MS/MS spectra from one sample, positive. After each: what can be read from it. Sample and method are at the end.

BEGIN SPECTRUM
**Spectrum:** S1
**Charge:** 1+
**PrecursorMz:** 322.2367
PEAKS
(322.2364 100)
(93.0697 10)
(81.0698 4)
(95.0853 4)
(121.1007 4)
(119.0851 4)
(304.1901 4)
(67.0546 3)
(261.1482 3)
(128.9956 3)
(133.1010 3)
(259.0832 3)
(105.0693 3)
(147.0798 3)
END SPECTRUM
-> Ion formula C19H32NO3+; adduct and structure open. Retention time: 222 s.
Assigned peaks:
- 67.0546 C5H7+
- 81.0698 C6H9+
- 93.0697 C7H9+
- 95.0853 C7H11+
- 105.0693 C8H9+
- 119.0851 C9H11+
- 121.1007 C9H13+
- 133.1010 C10H13+ (loss of C9H19NO3)
- 147.0798 C10H11O+ (loss of C9H21NO2)
- 322.2364 precursor

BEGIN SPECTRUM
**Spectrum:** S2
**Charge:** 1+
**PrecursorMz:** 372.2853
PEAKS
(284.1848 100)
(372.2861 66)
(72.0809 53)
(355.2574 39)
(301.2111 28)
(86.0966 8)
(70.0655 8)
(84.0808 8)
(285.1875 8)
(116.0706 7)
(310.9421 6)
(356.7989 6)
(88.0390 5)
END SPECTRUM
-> Formula only (level 4): C19H37N3O4, [M+H]+. Retention time: 127 s.
Assigned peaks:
- 70.0655 C4H8N+
- 72.0809 C4H10N+
- 84.0808 C5H10N+
- 86.0966 C5H12N+
- 88.0390 C3H6NO2+
- 116.0706 C5H10NO2+
- 284.1848 C15H26NO4+ (loss of C4H12N2)
- 301.2111 C15H29N2O4+ (loss of C4H9N)
- 355.2574 C19H35N2O4+ (loss of NH3)
- 372.2861 precursor

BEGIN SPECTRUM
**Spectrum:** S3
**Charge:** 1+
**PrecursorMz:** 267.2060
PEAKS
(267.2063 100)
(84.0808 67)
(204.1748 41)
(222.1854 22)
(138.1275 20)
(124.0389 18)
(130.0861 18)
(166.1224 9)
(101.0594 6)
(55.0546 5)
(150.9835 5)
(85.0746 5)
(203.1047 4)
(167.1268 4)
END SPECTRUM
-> Ion C15H27N2O2+, likely [M+H]+ of C15H26N2O2; structure open. Class: Carboxylic acids and derivatives. Retention time: 143 s.
Assigned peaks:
- 55.0546 C4H7+
- 84.0808 C5H10N+ (loss of C10H17NO2)
- 101.0594 C5H9O2+ (loss of C10H18N2)
- 124.0389 C6H6NO2+ (loss of C9H21N)
- 130.0861 C6H12NO2+ (loss of C9H15N)
- 138.1275 C9H16N+ (loss of C6H11NO2)
- 166.1224 C10H16NO+ (loss of C5H11NO)
- 204.1748 C14H22N+ (loss of CH5NO2)
- 222.1854 C14H24NO+ (loss of CH3NO)
- 267.2063 precursor
Structure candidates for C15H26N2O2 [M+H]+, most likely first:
- 2-amino-6-(2-pentylpyrrol-1-yl)hexanoic acid, CCCCCc1cccn1CCCCC(N)C(=O)O 0.50
- CCCC=CCC=CC=NCCCCC(N)C(=O)O (in silico) 0.03
- none of these 0.47

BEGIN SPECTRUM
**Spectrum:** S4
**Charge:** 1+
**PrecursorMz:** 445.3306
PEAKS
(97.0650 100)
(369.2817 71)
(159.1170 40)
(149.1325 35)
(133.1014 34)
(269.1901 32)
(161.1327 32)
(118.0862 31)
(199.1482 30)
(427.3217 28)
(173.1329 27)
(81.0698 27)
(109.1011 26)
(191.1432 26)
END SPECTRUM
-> Ion formula C28H45O4+; adduct and structure open. Retention time: 292 s.
Assigned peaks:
- 81.0698 C6H9+
- 97.0650 C6H9O+
- 109.1011 C8H13+
- 133.1014 C10H13+
- 149.1325 C11H17+
- 159.1170 C12H15+
- 161.1327 C12H17+
- 173.1329 C13H17+
- 191.1432 C13H19O+
- 199.1482 C15H19+
- 269.1901 C19H25O+ (loss of C9H20O3)
- 427.3217 C28H43O3+ (loss of H2O)

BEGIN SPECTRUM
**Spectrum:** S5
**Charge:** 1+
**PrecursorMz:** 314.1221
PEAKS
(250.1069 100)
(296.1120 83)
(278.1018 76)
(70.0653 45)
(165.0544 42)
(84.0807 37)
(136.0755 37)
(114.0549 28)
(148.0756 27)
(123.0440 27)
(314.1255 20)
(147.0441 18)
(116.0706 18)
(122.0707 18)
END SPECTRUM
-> Ion C14H20NO7+, likely [M+H]+ of C14H19NO7; structure open. Class: Carboxylic acids and derivatives. Retention time: 23 s.
Assigned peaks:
- 70.0653 C4H8N+
- 84.0807 C5H10N+
- 114.0549 C5H8NO2+
- 116.0706 C5H10NO2+ (loss of C9H10O5)
- 123.0440 C7H7O2+ (loss of C7H13NO5)
- 136.0755 C8H10NO+ (loss of C6H10O6)
- 147.0441 C9H7O2+ (loss of C5H13NO5)
- 148.0756 C9H10NO+ (loss of C5H10O6)
- 165.0544 C9H9O3+ (loss of C5H11NO4)
- 250.1069 C13H16NO4+ (loss of CH2O2 + H2O)
- 278.1018 C14H16NO5+ (loss of 2 H2O)
- 296.1120 C14H18NO6+ (loss of H2O)
- 314.1255 precursor
Structure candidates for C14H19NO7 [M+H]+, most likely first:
- O=C(O)C(Cc1ccc(O)cc1)NCC1(O)OCC(O)C1O (in silico) 0.13
- O=C(O)C(Cc1ccc(O)cc1)NCC(=O)C(O)C(O)CO (in silico) 0.06
- none of these 0.81

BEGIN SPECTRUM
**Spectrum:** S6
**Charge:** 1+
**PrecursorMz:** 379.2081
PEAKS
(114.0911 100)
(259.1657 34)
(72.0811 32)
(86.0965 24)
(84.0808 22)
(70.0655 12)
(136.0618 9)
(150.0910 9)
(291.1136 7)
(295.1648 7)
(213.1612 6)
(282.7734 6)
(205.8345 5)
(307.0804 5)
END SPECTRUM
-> Ion C16H31N2O8+, likely [M+H]+ of C16H30N2O8; structure open. Class: Carboxylic acids and derivatives. Retention time: 133 s.
Assigned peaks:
- 70.0655 C4H8N+
- 72.0811 C4H10N+
- 84.0808 C5H10N+
- 86.0965 C5H12N+
- 114.0911 C6H12NO+
- 150.0910 C9H12NO+
- 259.1657 C12H23N2O4+ (loss of C4H8O4)
- 295.1648 C15H23N2O4+ (loss of CH8O4)

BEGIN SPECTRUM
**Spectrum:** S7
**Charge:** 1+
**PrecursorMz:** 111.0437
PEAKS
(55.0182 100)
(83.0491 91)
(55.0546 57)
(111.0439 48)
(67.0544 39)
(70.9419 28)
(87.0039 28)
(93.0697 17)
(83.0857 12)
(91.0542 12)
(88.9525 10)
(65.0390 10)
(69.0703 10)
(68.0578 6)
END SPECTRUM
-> Ion formula C6H7O2+; adduct and structure open. Retention time: 213 s.
Assigned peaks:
- 55.0182 C3H3O+ (loss of C3H4O)
- 55.0546 C4H7+ (loss of C2O2)
- 65.0390 C5H5+ (loss of CH2O2)
- 67.0544 C5H7+ (loss of CO2)
- 83.0491 C5H7O+ (loss of CO)
- 111.0439 precursor

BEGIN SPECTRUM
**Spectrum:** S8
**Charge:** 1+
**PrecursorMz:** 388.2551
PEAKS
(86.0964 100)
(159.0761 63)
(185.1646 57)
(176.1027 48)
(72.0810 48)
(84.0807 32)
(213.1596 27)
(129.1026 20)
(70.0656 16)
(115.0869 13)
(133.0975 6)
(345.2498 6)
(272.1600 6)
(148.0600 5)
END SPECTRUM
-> Ion C17H34N5O5+, likely [M+H]+ of C17H33N5O5; structure open. Class: Polypeptides. Retention time: 31 s.
Assigned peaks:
- 70.0656 C4H8N+
- 72.0810 C4H10N+
- 84.0807 C5H10N+
- 86.0964 C5H12N+
- 115.0869 C5H11N2O+
- 129.1026 C6H13N2O+
- 133.0975 C5H13N2O2+
- 148.0600 C5H10NO4+
- 159.0761 C6H11N2O3+
- 176.1027 C6H14N3O3+
- 185.1646 C10H21N2O+
- 213.1596 C11H21N2O2+ (loss of C6H13N3O3)
- 272.1600 C12H22N3O4+ (loss of C5H12N2O)
- 345.2498 C16H33N4O4+ (loss of HNCO)

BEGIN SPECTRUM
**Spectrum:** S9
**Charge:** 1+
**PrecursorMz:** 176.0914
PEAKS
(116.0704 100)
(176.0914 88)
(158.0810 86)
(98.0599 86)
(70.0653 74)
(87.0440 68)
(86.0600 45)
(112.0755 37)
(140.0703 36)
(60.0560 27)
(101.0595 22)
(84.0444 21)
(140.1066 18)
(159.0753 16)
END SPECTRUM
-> Ion formula C7H14NO4+; adduct and structure open. Class: Carboxylic acids and derivatives. Retention time: 18 s.
Assigned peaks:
- 70.0653 C4H8N+ (loss of C3H6O4)
- 84.0444 C4H6NO+ (loss of C3H8O3)
- 86.0600 C4H8NO+ (loss of C3H6O3)
- 87.0440 C4H7O2+ (loss of C3H7NO2)
- 98.0599 C5H8NO+ (loss of C2H6O3)
- 101.0595 C5H9O2+ (loss of C2H5NO2)
- 112.0755 C6H10NO+ (loss of CH2O2 + H2O)
- 116.0704 C5H10NO2+ (loss of C2H4O2)
- 140.0703 C7H10NO2+ (loss of 2 H2O)
- 158.0810 C7H12NO3+ (loss of H2O)
- 176.0914 precursor

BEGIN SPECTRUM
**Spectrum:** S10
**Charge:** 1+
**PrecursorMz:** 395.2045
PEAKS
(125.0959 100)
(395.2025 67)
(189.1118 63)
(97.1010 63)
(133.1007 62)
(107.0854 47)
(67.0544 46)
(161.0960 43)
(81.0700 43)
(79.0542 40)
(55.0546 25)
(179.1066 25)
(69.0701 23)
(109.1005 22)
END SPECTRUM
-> Formula C21H30O7 ([M+H]+), rings plus double bonds: 7. No structure assigned. Retention time: 244 s.
Assigned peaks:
- 55.0546 C4H7+
- 67.0544 C5H7+
- 69.0701 C5H9+
- 79.0542 C6H7+
- 81.0700 C6H9+
- 97.1010 C7H13+
- 107.0854 C8H11+
- 109.1005 C8H13+
- 125.0959 C8H13O+
- 133.1007 C10H13+
- 161.0960 C11H13O+
- 179.1066 C11H15O2+
- 189.1118 C9H17O4+
- 395.2025 precursor

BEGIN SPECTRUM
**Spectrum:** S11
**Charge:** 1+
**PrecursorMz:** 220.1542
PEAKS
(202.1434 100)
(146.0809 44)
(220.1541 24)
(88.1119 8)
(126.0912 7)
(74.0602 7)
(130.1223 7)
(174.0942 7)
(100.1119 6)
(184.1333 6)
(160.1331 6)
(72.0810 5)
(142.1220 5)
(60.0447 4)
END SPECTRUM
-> Ion C10H22NO4+, likely [M+H]+ of C10H21NO4; structure open. Retention time: 28 s.
Assigned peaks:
- 60.0447 C2H6NO+ (loss of C8H16O3)
- 72.0810 C4H10N+ (loss of C6H12O4)
- 74.0602 C3H8NO+ (loss of C7H14O3)
- 88.1119 C5H14N+ (loss of C5H8O4)
- 100.1119 C6H14N+ (loss of C4H8O4)
- 126.0912 C7H12NO+ (loss of C3H10O3)
- 130.1223 C7H16NO+ (loss of C3H6O3)
- 142.1220 C8H16NO+ (loss of C2H6O3)
- 146.0809 C6H12NO3+ (loss of C4H10O)
- 160.1331 C8H18NO2+ (loss of C2H4O2)
- 184.1333 C10H18NO2+ (loss of 2 H2O)
- 202.1434 C10H20NO3+ (loss of H2O)
- 220.1541 precursor

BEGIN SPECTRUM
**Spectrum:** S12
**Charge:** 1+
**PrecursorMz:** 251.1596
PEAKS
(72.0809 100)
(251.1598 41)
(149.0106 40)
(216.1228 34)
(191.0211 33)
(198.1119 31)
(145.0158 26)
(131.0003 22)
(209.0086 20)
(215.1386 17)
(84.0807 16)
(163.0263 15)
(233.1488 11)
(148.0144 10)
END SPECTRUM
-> Ion C10H23N2O5+, likely [M+H]+ of C10H22N2O5; structure open. Retention time: 14 s.
Assigned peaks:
- 72.0809 C4H10N+ (loss of C6H13NO5)
- 84.0807 C5H10N+ (loss of C5H13NO5)
- 198.1119 C10H16NO3+ (loss of 2 H2O + NH3)
- 215.1386 C10H19N2O3+ (loss of 2 H2O)
- 216.1228 C10H18NO4+ (loss of H2O + NH3)
- 233.1488 C10H21N2O4+ (loss of H2O)
- 251.1598 precursor

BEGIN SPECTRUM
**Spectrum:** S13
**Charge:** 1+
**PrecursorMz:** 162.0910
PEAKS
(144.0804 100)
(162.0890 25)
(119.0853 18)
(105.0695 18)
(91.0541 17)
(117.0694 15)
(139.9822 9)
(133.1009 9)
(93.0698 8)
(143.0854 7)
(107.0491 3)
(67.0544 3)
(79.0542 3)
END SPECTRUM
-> Ion formula C10H12NO+; adduct and structure open. Retention time: 192 s.
Assigned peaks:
- 91.0541 C7H7+ (loss of C3H5NO)
- 93.0698 C7H9+ (loss of C3H3NO)
- 105.0695 C8H9+ (loss of C2H3NO)
- 117.0694 C9H9+ (loss of CH3NO)
- 119.0853 C9H11+ (loss of HNCO)
- 144.0804 C10H10N+ (loss of H2O)

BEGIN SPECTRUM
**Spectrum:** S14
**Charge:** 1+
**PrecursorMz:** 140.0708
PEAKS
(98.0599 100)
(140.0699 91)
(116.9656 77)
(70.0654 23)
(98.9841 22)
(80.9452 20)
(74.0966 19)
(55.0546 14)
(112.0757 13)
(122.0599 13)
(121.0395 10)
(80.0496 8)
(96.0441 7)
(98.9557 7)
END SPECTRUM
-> Ion formula C7H10NO2+; adduct and structure open. Retention time: 34 s.
Assigned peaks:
- 55.0546 C4H7+ (loss of C3H3NO2)
- 70.0654 C4H8N+ (loss of C3H2O2)
- 80.0496 C5H6N+ (loss of C2H4O2)
- 96.0441 C5H6NO+ (loss of C2H4O)
- 98.0599 C5H8NO+ (loss of C2H2O)
- 112.0757 C6H10NO+ (loss of CO)
- 122.0599 C7H8NO+ (loss of H2O)
- 140.0699 precursor

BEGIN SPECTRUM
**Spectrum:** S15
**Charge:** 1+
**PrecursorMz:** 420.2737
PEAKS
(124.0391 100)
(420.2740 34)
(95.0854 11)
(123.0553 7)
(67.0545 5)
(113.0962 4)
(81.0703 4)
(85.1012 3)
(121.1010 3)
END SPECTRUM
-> Precursor ion composition C24H38NO5+; no structure assigned. Retention time: 267 s.
Assigned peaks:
- 67.0545 C5H7+
- 95.0854 C7H11+
- 113.0962 C7H13O+
- 420.2740 precursor

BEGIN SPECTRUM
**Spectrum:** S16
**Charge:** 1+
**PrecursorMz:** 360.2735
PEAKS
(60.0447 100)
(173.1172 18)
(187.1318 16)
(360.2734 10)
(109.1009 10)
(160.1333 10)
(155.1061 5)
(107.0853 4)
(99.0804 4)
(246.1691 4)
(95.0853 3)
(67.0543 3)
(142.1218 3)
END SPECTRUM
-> Ion formula C19H38NO5+; adduct and structure open. Retention time: 261 s.
Assigned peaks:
- 60.0447 C2H6NO+
- 99.0804 C6H11O+
- 107.0853 C8H11+
- 109.1009 C8H13+
- 155.1061 C9H15O2+
- 160.1333 C8H18NO2+
- 173.1172 C9H17O3+ (loss of C10H21NO2)
- 187.1318 C10H19O3+ (loss of C9H19NO2)
- 360.2734 precursor

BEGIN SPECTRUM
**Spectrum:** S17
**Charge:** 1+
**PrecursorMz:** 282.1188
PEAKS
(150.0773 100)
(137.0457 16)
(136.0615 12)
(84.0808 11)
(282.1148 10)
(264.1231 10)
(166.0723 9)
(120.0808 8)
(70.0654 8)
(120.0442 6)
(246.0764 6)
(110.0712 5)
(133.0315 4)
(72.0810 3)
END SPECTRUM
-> Ion formula C11H16N5O4+; adduct and structure open. Class: Purine nucleosides. Retention time: 28 s.
Assigned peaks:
- 70.0654 C4H8N+
- 84.0808 C5H10N+ (loss of C6H6N4O4)
- 110.0712 C5H8N3+ (loss of C6H8N2O4)
- 120.0442 C7H6NO+ (loss of C4H10N4O3)
- 120.0808 C8H10N+ (loss of C3H6N4O4)
- 136.0615 C5H6N5+ (loss of C6H10O4)
- 137.0457 C5H5N4O+ (loss of C6H11NO3)
- 150.0773 C6H8N5+ (loss of C5H8O4)
- 166.0723 C6H8N5O+ (loss of C5H8O3)

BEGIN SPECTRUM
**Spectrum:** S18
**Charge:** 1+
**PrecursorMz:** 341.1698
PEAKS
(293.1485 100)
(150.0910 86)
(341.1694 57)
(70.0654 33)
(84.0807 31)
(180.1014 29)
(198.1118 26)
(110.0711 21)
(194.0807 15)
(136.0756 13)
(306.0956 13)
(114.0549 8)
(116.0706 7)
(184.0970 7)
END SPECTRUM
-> Ion formula C16H25N2O6+; adduct and structure open. Retention time: 33 s.
Assigned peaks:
- 70.0654 C4H8N+
- 84.0807 C5H10N+
- 114.0549 C5H8NO2+
- 116.0706 C5H10NO2+
- 136.0756 C8H10NO+
- 150.0910 C9H12NO+ (loss of C7H13NO5)
- 180.1014 C10H14NO2+ (loss of C6H11NO4)
- 184.0970 C9H14NO3+ (loss of C7H11NO3)
- 194.0807 C10H12NO3+ (loss of C6H13NO3)
- 198.1118 C10H16NO3+ (loss of C6H9NO3)
- 293.1485 C15H21N2O4+ (loss of CH4O2)
- 341.1694 precursor

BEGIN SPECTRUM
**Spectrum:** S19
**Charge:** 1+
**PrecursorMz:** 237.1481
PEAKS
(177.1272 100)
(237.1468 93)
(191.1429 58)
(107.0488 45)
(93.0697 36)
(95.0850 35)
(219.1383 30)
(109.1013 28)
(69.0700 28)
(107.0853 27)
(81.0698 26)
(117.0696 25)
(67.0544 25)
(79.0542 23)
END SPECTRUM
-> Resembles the [M+H-H2O]+ spectrum of 5-(6-Methyl-6-hydroxyheptyl)furan-2(5H)-one (CC(C)(O)CCCCCC1C=CC(=O)O1, m/z 195.1380); the precursor differs by +C2H2O. That gives C14H21O3+. Treat the relationship as a lead only. Retention time: 212 s.
Assigned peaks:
- 67.0544 C5H7+ (loss of C9H14O3)
- 69.0700 C5H9+ (loss of C9H12O3)
- 79.0542 C6H7+ (loss of C8H14O3)
- 81.0698 C6H9+ (loss of C8H12O3)
- 93.0697 C7H9+ (loss of C7H12O3)
- 95.0850 C7H11+ (loss of C7H10O3)
- 107.0488 C7H7O+ (loss of C7H14O2)
- 107.0853 C8H11+ (loss of C6H10O3)
- 109.1013 C8H13+ (loss of C6H8O3)
- 117.0696 C9H9+ (loss of C5H12O3)
- 177.1272 C12H17O+ (loss of C2H4O2)
- 191.1429 C13H19O+ (loss of CH2O2)
- 219.1383 C14H19O2+ (loss of H2O)
- 237.1468 precursor

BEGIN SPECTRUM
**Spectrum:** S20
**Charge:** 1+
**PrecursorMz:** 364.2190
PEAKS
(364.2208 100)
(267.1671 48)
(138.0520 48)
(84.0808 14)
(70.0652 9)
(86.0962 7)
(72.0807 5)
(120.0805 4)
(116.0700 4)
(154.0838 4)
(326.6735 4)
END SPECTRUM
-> Ion C17H31N3NaO4+, likely [M+Na]+ of C17H31N3O4; structure open. Retention time: 142 s.
Assigned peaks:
- 70.0652 C4H8N+
- 72.0807 C4H10N+
- 84.0808 C5H10N+
- 86.0962 C5H12N+
- 116.0700 C5H10NO2+
- 120.0805 C8H10N+
- 138.0520 C5H9NNaO2+
- 154.0838 C6H13NNaO2+
- 267.1671 C12H24N2NaO3+ (loss of C5H7NO)
- 364.2208 precursor
Structure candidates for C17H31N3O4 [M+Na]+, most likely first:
- Ile-Leu-Pro, CCC(C)C(N)C(=O)NC(CC(C)C)C(=O)N1CCCC1C(=O)O 0.06
- Ile-Ile-Pro, CCC(C)C(N)C(=O)NC(C(=O)N1CCCC1C(=O)O)C(C)CC 0.05
- none of these 0.89

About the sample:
Species: Mus musculus
Acquired on: Q Exactive
Method: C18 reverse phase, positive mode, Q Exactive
Extract: methanol-water (1:1)
Treatment: BBS (control)
Sleep: ad libitum
Latitude and longitude as deposited: 42.06 N, 87.67 W
Strain: C57BL/6N
Material: stool
Time: post stress
Title: ONR Primary - Stool
